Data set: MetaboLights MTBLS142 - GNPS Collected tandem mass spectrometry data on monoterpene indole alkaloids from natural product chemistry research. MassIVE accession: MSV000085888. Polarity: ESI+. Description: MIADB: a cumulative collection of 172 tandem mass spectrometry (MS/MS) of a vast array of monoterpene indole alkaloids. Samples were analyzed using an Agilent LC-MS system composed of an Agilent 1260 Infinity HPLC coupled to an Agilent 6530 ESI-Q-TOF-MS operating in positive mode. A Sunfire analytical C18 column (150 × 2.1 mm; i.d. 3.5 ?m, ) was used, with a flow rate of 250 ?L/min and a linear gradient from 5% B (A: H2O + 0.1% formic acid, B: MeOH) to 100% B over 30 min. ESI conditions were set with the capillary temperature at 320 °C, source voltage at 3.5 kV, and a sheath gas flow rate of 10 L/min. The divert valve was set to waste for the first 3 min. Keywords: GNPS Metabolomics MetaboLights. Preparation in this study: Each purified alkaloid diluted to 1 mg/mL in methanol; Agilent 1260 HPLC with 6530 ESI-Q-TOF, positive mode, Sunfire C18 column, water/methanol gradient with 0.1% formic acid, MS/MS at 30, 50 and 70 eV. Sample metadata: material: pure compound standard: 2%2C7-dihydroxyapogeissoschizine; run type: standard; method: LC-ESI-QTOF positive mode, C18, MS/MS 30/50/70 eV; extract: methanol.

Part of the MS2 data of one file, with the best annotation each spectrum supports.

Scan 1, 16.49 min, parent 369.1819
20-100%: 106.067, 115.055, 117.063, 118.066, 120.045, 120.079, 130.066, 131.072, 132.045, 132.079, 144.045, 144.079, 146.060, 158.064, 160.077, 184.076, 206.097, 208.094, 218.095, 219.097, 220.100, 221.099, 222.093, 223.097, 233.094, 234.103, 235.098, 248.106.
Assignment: Putatively 2,7-dihydroxyapogeissoschizine (C21H24N2O4, [M+H]+): CC=C1CN2CCC3(O)c4ccccc4N4C=C(C(=O)OC)C1CC2C43O. (Alkaloids and derivatives / Corynanthean-type alkaloids).
Fragment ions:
  248.106 C17H14NO+ (loss of C4H11NO3)
  235.098 C13H15O4+ (loss of C8H10N2)
  222.093 C15H12NO+ (loss of C6H13NO3)
  218.095 C16H12N+ (loss of C5H13NO4)
  206.097 C15H12N+ (loss of C6H13NO4)
  184.076 C12H10NO+ (loss of C9H15NO3)
  160.077 C10H10NO+
  146.060 C9H8NO+
  144.045 C9H6NO+
  132.079 C9H10N+
  132.045 C8H6NO+
  130.066 C9H8N+
  120.079 C8H10N+
  120.045 C7H6NO+
  118.066 C8H8N+
  115.055 C9H7+
  106.067 C7H8N+

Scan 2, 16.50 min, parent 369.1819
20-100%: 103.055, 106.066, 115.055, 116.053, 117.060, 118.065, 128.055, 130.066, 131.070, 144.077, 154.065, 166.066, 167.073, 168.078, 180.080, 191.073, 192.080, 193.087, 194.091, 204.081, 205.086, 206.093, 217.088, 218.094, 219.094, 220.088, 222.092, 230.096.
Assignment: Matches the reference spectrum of 2,7-dihydroxyapogeissoschizine. Formula C21H24N2O4, ion [M+H]+, structure CC=C1CN2CCC3(O)c4ccccc4N4C=C(C(=O)OC)C1CC2C43O. (Corynanthean-type alkaloids).
Fragment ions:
  222.092 C15H12NO+ (loss of C6H13NO3)
  205.086 C12H13O3+ (loss of C9H12N2O)
  204.081 C15H10N+ (loss of C6H15NO4)
  193.087 C11H13O3+ (loss of C10H12N2O)
  192.080 C14H10N+ (loss of C7H15NO4)
  180.080 C13H10N+ (loss of C8H15NO4)
  166.066 C12H8N+
  154.065 C11H8N+
  130.066 C9H8N+
  118.065 C8H8N+
  115.055 C9H7+
  106.066 C7H8N+
  103.055 C8H7+

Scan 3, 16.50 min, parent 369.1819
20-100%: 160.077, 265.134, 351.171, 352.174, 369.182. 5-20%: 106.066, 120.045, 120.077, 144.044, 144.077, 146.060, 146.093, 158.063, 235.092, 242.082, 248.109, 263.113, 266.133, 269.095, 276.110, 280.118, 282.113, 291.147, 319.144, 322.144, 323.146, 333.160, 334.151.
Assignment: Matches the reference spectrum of 2,7-dihydroxyapogeissoschizine. Formula C21H24N2O4, ion [M+H]+, structure CC=C1CN2CCC3(O)c4ccccc4N4C=C(C(=O)OC)C1CC2C43O. (Alkaloids and derivatives / Corynanthean-type alkaloids).
Fragment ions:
  369.182 precursor
  351.171 C21H23N2O3+ (loss of H2O)
  333.160 C21H21N2O2+ (loss of 2 H2O)
  322.144 C20H20NO3+ (loss of CH5NO)
  319.144 C20H19N2O2+ (loss of CH6O2)
  282.113 C17H16NO3+ (loss of C4H9NO)
  269.095 C20H13O+ (loss of CH12N2O3)
  265.134 C17H17N2O+ (loss of C4H8O3)
  248.109 C17H14NO+ (loss of C4H11NO3)
  242.082 C14H12NO3+ (loss of C7H13NO)
  160.077 C10H10NO+
  146.060 C9H8NO+
  144.044 C9H6NO+
  120.045 C7H6NO+
  106.066 C7H8N+
